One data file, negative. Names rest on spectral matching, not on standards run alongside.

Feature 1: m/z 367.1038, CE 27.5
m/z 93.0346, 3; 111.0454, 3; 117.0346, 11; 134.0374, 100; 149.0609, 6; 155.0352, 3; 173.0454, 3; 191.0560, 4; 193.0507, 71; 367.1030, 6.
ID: [M-H]-, C17H20O9, COc1cc(C=CC(=O)OC2CC(O)(C(=O)O)CC(O)C2O)ccc1O, 3-O-Feruloylquinic acid [level 2]. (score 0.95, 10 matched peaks).
Fragment ions: 367.1030 C17H19O9- precursor; 193.0507 C10H9O4- (*OC(=O)C=Cc1ccc(O)c(OC)c1); 191.0560 C7H11O6- quinate; 173.0454 C7H9O5- (*C1CC(O)(C(=O)O)CC(O)C1O); 155.0352 C7H7O4-; 149.0609 C9H9O2- (*C=Cc1ccc(O)c(OC)c1); 134.0374 C8H6O2-•; 117.0346 C8H5O-; 111.0454 C6H7O2-; 93.0346 C6H5O-

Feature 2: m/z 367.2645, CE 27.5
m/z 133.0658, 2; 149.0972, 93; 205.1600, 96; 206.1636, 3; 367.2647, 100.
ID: Likely formula C25H36O2 ([M-H]-, ion C25H35O2-).
Possible structures for C25H36O2 [M-H]- (probability): CC(C)(C)CC(C)(C)c1ccc(O)c(Cc2cc(C(C)(C)C)ccc2O)c1 (in silico), p=0.18; CC(C)(C)c1cc(Cc2cccc(C(C)(C)C)c2O)c(O)c(C(C)(C)C)c1, p=0.04; CC(C)(C)c1ccc(O)c(Cc2cc(C(C)(C)C)cc(C(C)(C)C)c2O)c1 (in silico), p=0.03; none of these, p=0.75
Fragment ions: 367.2647 C25H35O2- precursor; 205.1600 C14H21O-; 149.0972 C10H13O-

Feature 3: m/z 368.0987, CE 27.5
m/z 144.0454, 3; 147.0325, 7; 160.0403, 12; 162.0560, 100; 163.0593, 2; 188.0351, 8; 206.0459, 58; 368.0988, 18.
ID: Likely formula C16H19NO9 ([M-H]-, ion C16H18NO9-).
Fragment ions: 368.0988 C16H18NO9- precursor; 206.0459 C10H8NO4-; 188.0351 C10H6NO3-; 162.0560 C9H8NO2-; 160.0403 C9H6NO2-

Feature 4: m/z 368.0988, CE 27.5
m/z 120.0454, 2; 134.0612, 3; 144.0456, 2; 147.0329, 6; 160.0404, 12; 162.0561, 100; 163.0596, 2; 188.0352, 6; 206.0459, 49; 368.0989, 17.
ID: Likely formula C16H19NO9 ([M-H]-, ion C16H18NO9-).
Fragment ions: 368.0989 C16H18NO9- precursor; 206.0459 C10H8NO4-; 188.0352 C10H6NO3-; 162.0561 C9H8NO2-; 160.0404 C9H6NO2-

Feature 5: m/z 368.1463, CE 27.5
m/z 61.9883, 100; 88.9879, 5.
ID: Ion formula C16H22N3O7-; adduct and structure open.
Fragment ions: 88.9879 C2HO4-

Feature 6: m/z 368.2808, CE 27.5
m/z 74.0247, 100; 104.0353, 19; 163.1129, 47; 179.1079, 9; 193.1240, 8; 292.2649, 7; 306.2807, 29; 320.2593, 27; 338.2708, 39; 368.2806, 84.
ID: Likely formula C21H39NO4 ([M-H]-, ion C21H38NO4-).
Fragment ions: 368.2806 C21H38NO4- precursor; 338.2708 C20H36NO3- loss of CH2O; 320.2593 C20H34NO2- loss of CH4O2; 306.2807 C20H36NO- loss of CH2O3; 292.2649 C19H34NO- loss of C2H4O3; 193.1240 C12H17O2-; 179.1079 C11H15O2-; 163.1129 C11H15O-; 104.0353 C3H6NO3-; 74.0247 C2H4NO2-

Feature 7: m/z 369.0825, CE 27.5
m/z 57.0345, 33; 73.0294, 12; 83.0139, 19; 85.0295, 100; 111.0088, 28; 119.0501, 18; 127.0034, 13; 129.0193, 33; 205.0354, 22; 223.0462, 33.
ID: Likely formula C16H18O10 ([M-H]-, ion C16H17O10-).
Possible structures for C16H18O10 [M-H]- (probability): COC(C(O)C(=O)O)C(O)C(OC(=O)C=Cc1ccc(O)cc1)C(=O)O (in silico), p=0.09; COC(C(OC(=O)C=Cc1ccc(O)cc1)C(=O)O)C(O)C(O)C(=O)O (in silico), p=0.04; none of these, p=0.87
Fragment ions: 223.0462 C7H11O8-; 205.0354 C7H9O7-; 129.0193 C5H5O4-; 127.0034 C5H3O4-; 119.0501 C8H7O-; 111.0088 C5H3O3-; 85.0295 C4H5O2-; 83.0139 C4H3O2-; 73.0294 C3H5O2-; 57.0345 C3H5O-

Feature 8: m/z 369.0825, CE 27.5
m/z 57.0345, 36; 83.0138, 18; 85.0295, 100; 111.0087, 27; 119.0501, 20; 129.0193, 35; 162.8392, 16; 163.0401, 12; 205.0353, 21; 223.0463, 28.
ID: Likely formula C16H18O10 ([M-H]-, ion C16H17O10-).
Possible structures for C16H18O10 [M-H]- (probability): COC(C(O)C(=O)O)C(O)C(OC(=O)C=Cc1ccc(O)cc1)C(=O)O (in silico), p=0.09; COC(C(OC(=O)C=Cc1ccc(O)cc1)C(=O)O)C(O)C(O)C(=O)O (in silico), p=0.04; none of these, p=0.87
Fragment ions: 223.0463 C7H11O8-; 205.0353 C7H9O7-; 163.0401 C9H7O3-; 129.0193 C5H5O4-; 119.0501 C8H7O-; 111.0087 C5H3O3-; 85.0295 C4H5O2-; 83.0138 C4H3O2-; 57.0345 C3H5O-

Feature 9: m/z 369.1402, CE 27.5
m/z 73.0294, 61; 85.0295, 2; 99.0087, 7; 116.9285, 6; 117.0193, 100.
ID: Ion formula probably C14H25O11-.
Fragment ions: 117.0193 C4H5O4-; 99.0087 C4H3O3-; 73.0294 C3H5O2-

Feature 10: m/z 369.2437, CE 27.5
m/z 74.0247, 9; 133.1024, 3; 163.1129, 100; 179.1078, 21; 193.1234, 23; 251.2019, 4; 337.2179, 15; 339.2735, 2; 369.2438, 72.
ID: Likely formula C24H34O3 ([M-H]-, ion C24H33O3-).
Fragment ions: 369.2438 C24H33O3- precursor; 337.2179 C23H29O2- loss of CH4O; 251.2019 C16H27O2-; 193.1234 C12H17O2-; 179.1078 C11H15O2-; 163.1129 C11H15O-

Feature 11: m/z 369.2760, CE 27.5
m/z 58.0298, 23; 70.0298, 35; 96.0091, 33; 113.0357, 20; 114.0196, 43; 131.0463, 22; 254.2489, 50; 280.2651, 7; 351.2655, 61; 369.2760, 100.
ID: Ion formula C20H37N2O4-; adduct and structure open. Likely class: Carboxylic acids and derivatives.
Fragment ions: 369.2760 C20H37N2O4- precursor; 351.2655 C20H35N2O3- loss of H2O; 280.2651 C18H34NO- loss of C2H3NO3; 254.2489 C16H32NO-; 131.0463 C4H7N2O3-; 114.0196 C4H4NO3-; 113.0357 C4H5N2O2-; 96.0091 C4H2NO2-; 70.0298 C3H4NO-; 58.0298 C2H4NO-

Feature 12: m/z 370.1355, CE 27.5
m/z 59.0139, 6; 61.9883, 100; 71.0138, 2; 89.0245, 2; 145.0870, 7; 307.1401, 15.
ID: Precursor ion composition C13H24NO11-; no structure assigned.
Fragment ions: 145.0870 C7H13O3-; 59.0139 C2H3O2-

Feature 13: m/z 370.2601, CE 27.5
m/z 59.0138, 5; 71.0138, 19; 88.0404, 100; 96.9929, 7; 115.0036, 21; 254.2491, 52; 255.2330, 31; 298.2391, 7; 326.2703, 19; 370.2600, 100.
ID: Ion formula C20H36NO5-; adduct and structure open. Likely class: Carboxylic acids and derivatives.
Fragment ions: 370.2600 C20H36NO5- precursor; 326.2703 C19H36NO3- loss of CO2; 298.2391 C17H32NO3- loss of C3H4O2; 255.2330 C16H31O2-; 254.2491 C16H32NO-; 115.0036 C4H3O4-; 96.9929 C4HO3-; 88.0404 C3H6NO2-; 71.0138 C3H3O2-; 59.0138 C2H3O2-

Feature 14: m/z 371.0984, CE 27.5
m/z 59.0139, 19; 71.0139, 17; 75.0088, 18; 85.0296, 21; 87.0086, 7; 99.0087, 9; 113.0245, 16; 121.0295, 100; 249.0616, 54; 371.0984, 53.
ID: 6-(3-benzoyloxy-2-hydroxypropoxy)-3,4,5-trihydroxyoxane-2-carboxylic acid, C16H20O10, [M-H]-, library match (level 2). SMILES C(O)(COC(=O)c1ccccc1)COC1OC(C(=O)O)C(O)C(O)C1O A positional isomer or stereoisomer could give the same spectrum.
Fragment ions: 371.0984 C16H19O10- precursor; 249.0616 C9H13O8-; 121.0295 C7H5O2-; 113.0245 C5H5O3-; 99.0087 C4H3O3-; 87.0086 C3H3O3-; 85.0296 C4H5O2-; 75.0088 C2H3O3-; 71.0139 C3H3O2-; 59.0139 C2H3O2-

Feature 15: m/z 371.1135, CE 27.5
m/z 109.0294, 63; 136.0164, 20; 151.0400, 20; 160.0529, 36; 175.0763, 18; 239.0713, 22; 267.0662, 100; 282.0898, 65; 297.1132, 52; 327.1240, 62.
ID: Likely formula C20H20O7 ([M-H]-, ion C20H19O7-).
Possible structures for C20H20O7 [M-H]- (probability): COc1cc(C2OC(=O)C3C(c4ccc(O)c(OC)c4)OCC23)ccc1O, p=0.43; COc1cc(C2OC(c3ccc(O)c(OC)c3)C3C(=O)OCC23)ccc1O, p=0.08; COc1cc(C=C2C(=O)OC(c3ccc(O)c(OC)c3)C2CO)ccc1O, p=0.03; none of these, p=0.46
Fragment ions: 327.1240 C19H19O5- loss of CO2; 297.1132 C18H17O4- loss of C2H2O3; 282.0898 C17H14O4-•; 267.0662 C16H11O4-; 239.0713 C15H11O3-; 175.0763 C11H11O2-; 160.0529 C10H8O2-•; 151.0400 C8H7O3-; 136.0164 C7H4O3-•; 109.0294 C6H5O2-

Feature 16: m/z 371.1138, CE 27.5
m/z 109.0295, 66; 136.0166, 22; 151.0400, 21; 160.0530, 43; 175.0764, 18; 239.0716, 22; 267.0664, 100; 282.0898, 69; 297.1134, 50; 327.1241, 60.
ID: Likely formula C20H20O7 ([M-H]-, ion C20H19O7-).
Possible structures for C20H20O7 [M-H]- (probability): COc1cc(C2OC(=O)C3C(c4ccc(O)c(OC)c4)OCC23)ccc1O, p=0.43; COc1cc(C2OC(c3ccc(O)c(OC)c3)C3C(=O)OCC23)ccc1O, p=0.08; COc1cc(C=C2C(=O)OC(c3ccc(O)c(OC)c3)C2CO)ccc1O, p=0.03; none of these, p=0.46
Fragment ions: 327.1241 C19H19O5- loss of CO2; 297.1134 C18H17O4- loss of C2H2O3; 282.0898 C17H14O4-•; 267.0664 C16H11O4-; 239.0716 C15H11O3-; 175.0764 C11H11O2-; 160.0530 C10H8O2-•; 151.0400 C8H7O3-; 136.0166 C7H4O3-•; 109.0295 C6H5O2-

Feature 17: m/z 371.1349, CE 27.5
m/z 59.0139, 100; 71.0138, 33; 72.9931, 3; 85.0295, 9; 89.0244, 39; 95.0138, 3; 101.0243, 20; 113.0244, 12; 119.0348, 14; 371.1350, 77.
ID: Likely formula C17H24O9 ([M-H]-, ion C17H23O9-).
Fragment ions: 371.1350 C17H23O9- precursor; 119.0348 C4H7O4-; 113.0244 C5H5O3-; 101.0243 C4H5O3-; 89.0244 C3H5O3-; 85.0295 C4H5O2-; 71.0138 C3H3O2-; 59.0139 C2H3O2-

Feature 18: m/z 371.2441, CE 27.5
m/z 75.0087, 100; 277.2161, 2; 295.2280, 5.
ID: Ion formula C20H35O6-; adduct and structure open.
Fragment ions: 295.2280 C18H31O3- loss of C2H4O3; 75.0087 C2H3O3-

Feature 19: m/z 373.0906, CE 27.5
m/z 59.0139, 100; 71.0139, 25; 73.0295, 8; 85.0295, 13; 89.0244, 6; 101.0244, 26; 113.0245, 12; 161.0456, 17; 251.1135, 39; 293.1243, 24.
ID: Level 4: C12H22O11P-.
Fragment ions: 293.1243 C12H21O8- loss of HPO3; 251.1135 C10H19O7-; 161.0456 C6H9O5-; 113.0245 C5H5O3-; 101.0244 C4H5O3-; 89.0244 C3H5O3-; 85.0295 C4H5O2-; 73.0295 C3H5O2-; 71.0139 C3H3O2-; 59.0139 C2H3O2-

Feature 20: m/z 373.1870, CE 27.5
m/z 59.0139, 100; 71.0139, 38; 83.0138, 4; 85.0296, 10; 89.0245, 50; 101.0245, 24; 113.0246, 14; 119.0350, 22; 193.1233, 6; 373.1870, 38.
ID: C18H30O8, seen as [M-H]-. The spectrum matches 2-[2-[(Z)-pent-2-enyl]-3-[3,4,5-trihydroxy-6-(hydroxymethyl)oxan-2-yl]oxycyclopentyl]acetic acid, CCC=CCC1C(CC(=O)O)CCC1OC1OC(CO)C(O)C(O)C1O (MSI level 2). Isomers are not excluded. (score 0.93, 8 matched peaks).
Fragment ions: 373.1870 C18H29O8- precursor; 193.1233 C12H17O2-; 119.0350 C4H7O4-; 113.0246 C5H5O3-; 101.0245 C4H5O3-; 89.0245 C3H5O3-; 85.0296 C4H5O2-; 71.0139 C3H3O2-; 59.0139 C2H3O2-

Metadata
Study organism: Zea mays
Mass spectrometer: Q Exactive
Data set: Reference metabolome of Zea mays, several tissues, redundant spectra removed
